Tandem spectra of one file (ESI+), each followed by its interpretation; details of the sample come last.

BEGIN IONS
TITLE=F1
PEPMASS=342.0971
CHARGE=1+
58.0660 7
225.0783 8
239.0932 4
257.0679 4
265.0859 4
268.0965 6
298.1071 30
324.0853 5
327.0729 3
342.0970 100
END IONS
Likely formula C18H15NO6 ([M+H]+, ion C18H16NO6+). Energy setting: 27.5.
Peak assignments: 342.0970 = C18H16NO6+ precursor | 298.1071 = C17H16NO4+ | 268.0965 = C16H14NO3+ | 265.0859 = C17H13O3+ | 257.0679 = C14H11NO4+• | 225.0783 = C14H11NO2+• | 58.0660 = C3H8N+

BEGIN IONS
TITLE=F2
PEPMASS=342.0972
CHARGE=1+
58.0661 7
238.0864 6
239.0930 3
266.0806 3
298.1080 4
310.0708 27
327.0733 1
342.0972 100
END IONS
Likely formula C18H15NO6 ([M+H]+, ion C18H16NO6+). Energy setting: 27.5.
Possible structures for C18H15NO6 [M+H]+ (probability): Trimethyl pyrrolo[2,1-a]isoquinoline-1,2,3-tricarboxylate, COC(=O)c1c(C(=O)OC)c2c3ccccc3ccn2c1C(=O)OC 14% | methyl 2-[2-(4,5-dimethoxy-2-nitrophenyl)ethynyl]benzoate, COC(=O)c1ccccc1C#Cc1cc(OC)c(OC)cc1[N+](=O)[O-] 3% | none of these 83%
Peak assignments: 342.0972 = C18H16NO6+ precursor | 310.0708 = C17H12NO5+ | 298.1080 = C17H16NO4+ | 266.0806 = C16H12NO3+ | 238.0864 = C15H12NO2+ | 58.0661 = C3H8N+

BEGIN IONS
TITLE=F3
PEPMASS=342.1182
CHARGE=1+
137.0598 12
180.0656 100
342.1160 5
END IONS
Precursor ion composition C15H20NO8+; no structure assigned. Energy setting: 27.5.
Peak assignments: 342.1160 = C15H20NO8+ precursor | 180.0656 = C9H10NO3+ | 137.0598 = C8H9O2+

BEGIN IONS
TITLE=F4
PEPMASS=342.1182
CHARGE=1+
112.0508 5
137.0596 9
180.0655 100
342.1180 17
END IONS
Level 4: C15H20NO8+. Energy setting: 27.5.
Peak assignments: 342.1180 = C15H20NO8+ precursor | 180.0655 = C9H10NO3+ | 137.0596 = C8H9O2+

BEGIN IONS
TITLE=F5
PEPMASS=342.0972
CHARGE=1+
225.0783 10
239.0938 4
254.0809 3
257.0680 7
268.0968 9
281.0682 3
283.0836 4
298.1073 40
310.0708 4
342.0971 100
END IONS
Likely formula C18H15NO6 ([M+H]+, ion C18H16NO6+). Energy setting: 27.5.
Peak assignments: 342.0971 = C18H16NO6+ precursor | 310.0708 = C17H12NO5+ | 298.1073 = C17H16NO4+ | 268.0968 = C16H14NO3+ | 257.0680 = C14H11NO4+• | 254.0809 = C15H12NO3+ | 225.0783 = C14H11NO2+•

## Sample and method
Organism listed for the study: Coptis chinensis
Acquired on: Q Exactive
Study: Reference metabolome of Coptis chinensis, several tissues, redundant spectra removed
